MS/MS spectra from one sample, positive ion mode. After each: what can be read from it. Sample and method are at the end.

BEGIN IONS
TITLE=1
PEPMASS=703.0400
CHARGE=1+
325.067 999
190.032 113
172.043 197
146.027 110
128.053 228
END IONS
Level 4: C19H21F3N2O21S | [M+H]+. It comes off at 227 s.

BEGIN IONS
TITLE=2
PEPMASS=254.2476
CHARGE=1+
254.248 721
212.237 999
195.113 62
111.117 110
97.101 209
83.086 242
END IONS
Composition C16H32NO+; not identified further. It comes off at 326 s.

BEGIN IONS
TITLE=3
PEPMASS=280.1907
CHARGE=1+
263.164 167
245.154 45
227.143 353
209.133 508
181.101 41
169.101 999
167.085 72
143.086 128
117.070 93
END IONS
Composition C16H26NO3+; not identified further. It comes off at 260 s.

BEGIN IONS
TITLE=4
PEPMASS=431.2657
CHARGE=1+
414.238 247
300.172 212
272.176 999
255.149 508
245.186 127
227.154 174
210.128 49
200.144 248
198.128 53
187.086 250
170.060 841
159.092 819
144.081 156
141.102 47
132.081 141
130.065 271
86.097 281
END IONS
Composition C23H35N4O4+; not identified further. It comes off at 219 s.

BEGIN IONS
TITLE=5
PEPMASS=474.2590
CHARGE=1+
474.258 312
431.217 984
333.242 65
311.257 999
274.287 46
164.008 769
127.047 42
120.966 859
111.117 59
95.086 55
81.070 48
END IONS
Ion C21H42NNaO7P+, likely [M+Na]+ of C21H42NO7P; structure open. Class: Glycerophospholipids. It comes off at 293 s.

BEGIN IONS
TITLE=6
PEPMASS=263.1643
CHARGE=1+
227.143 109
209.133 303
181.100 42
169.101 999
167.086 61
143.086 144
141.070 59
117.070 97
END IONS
Composition C16H23O3+; not identified further. It comes off at 260 s.

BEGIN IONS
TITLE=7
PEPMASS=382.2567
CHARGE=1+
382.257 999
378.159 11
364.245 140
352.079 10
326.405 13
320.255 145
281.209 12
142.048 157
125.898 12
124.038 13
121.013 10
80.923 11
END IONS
Ion C19H37NNaO5+, likely [M+Na]+ of C19H37NO5; structure open. Class: Carboxylic acids and derivatives. It comes off at 257 s.
Candidates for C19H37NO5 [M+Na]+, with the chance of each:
  CCCCCCCCCCCCC(O)CC(=O)NC(C(=O)O)C(C)O (in silico) (0.14)
  other (0.86)

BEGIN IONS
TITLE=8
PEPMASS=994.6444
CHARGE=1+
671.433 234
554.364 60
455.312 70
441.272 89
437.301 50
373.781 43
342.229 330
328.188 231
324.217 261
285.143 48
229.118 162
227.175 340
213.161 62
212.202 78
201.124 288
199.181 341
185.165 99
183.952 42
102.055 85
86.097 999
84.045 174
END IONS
Ion C50H88N7O13+, likely [M+H]+ of C50H87N7O13; structure open. Class: Peptidomimetics. It comes off at 338 s.
Candidates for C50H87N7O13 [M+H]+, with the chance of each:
  CC(C)CCCCCCCC1CC(=O)NC(CCC(=O)O)C(=O)NC(CC(C)C)C(=O)NC(CC(C)C)C(=O)NC(C(C)C)C(=O)NC(CC(=O)O)C(=O)NC(CC(C)C)C(=O)NC(C(C)C)C(=O)O1 (0.46)
  CCC(C)CCCCCCC1CC(=O)NC(CCC(=O)O)C(=O)NC(CC(C)C)C(=O)NC(CC(C)C)C(=O)NC(C(C)C)C(=O)NC(CC(=O)O)C(=O)NC(CC(C)C)C(=O)NC(C(C)C)C(=O)O1 (0.12)
  Lipopeptide NO, CC(C)CCCCCCC1CC(=O)NC(CCC(=O)O)C(=O)NC(CC(C)C)C(=O)NC(CC(C)C)C(=O)NC(C(C)C)C(=O)NC(CC(=O)O)C(=O)NC(CC(C)C)C(=O)NC(CC(C)C)C(=O)O1 (0.05)
  other (0.37)

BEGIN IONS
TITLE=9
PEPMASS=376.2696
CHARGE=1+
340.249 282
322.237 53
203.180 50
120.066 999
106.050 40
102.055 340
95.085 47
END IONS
Ion C19H38NO6+, likely [M+H]+ of C19H37NO6; structure open. It comes off at 201 s.

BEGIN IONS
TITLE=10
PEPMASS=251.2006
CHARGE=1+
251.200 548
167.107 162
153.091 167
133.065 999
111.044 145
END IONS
Composition C16H27O2+; not identified further. It comes off at 311 s.

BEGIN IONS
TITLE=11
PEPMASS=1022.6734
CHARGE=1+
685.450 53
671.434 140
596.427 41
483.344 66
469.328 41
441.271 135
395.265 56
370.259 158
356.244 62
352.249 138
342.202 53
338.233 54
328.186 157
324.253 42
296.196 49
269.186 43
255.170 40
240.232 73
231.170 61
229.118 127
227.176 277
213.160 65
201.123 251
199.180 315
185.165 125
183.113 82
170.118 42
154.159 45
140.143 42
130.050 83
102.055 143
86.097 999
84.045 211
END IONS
Ion C52H92N7O13+, likely [M+H]+ of C52H91N7O13; structure open. Class: Peptidomimetics. It comes off at 345 s.
Candidates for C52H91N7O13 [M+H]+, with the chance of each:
  CC(C)CCCCCCCCCC1CC(=O)NC(CCC(=O)O)C(=O)NC(CC(C)C)C(=O)NC(CC(C)C)C(=O)NC(C(C)C)C(=O)NC(CC(=O)O)C(=O)NC(CC(C)C)C(=O)NC(C(C)C)C(=O)O1 (0.44)
  CCC(C)CCCCCCCCC1CC(=O)NC(CCC(=O)O)C(=O)NC(CC(C)C)C(=O)NC(CC(C)C)C(=O)NC(C(C)C)C(=O)NC(CC(=O)O)C(=O)NC(CC(C)C)C(=O)NC(C(C)C)C(=O)O1 (0.12)
  CCCCCCCCCCCCCC1OC(=O)C(CC(C)C)NC(=O)C(CC(C)C)NC(=O)C(CC(=O)O)NC(=O)C(C(C)C)NC(=O)C(CC(C)C)NC(=O)C(C(C)C)NC(=O)C(CCC(=O)O)NC1=O (0.04)
  other (0.40)

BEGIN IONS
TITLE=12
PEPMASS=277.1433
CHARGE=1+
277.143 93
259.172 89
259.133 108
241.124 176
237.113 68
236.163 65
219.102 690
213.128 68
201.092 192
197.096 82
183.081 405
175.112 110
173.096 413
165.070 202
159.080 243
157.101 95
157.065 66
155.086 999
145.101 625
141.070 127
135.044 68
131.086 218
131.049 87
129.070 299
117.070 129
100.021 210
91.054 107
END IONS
Composition C16H21O4+; not identified further. It comes off at 244 s.

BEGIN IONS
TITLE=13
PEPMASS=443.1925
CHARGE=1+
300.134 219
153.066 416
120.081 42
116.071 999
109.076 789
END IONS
Ion C22H27N4O6+, likely [M+H]+ of C22H26N4O6; structure open. Class: Carboxylic acids and derivatives. It comes off at 177 s.

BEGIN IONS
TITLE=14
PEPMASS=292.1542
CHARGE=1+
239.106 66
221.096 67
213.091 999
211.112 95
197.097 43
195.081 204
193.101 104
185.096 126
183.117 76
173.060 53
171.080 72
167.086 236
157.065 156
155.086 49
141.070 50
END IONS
Composition C16H22NO4+; not identified further. It comes off at 232 s.

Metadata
Organisms in the study include: Pseudomonas, Bacillus
Mass spectrometer: Q Exactive
Medium: LB
Time: 96 hours
Study: Pseud Bac timecourse
MassIVE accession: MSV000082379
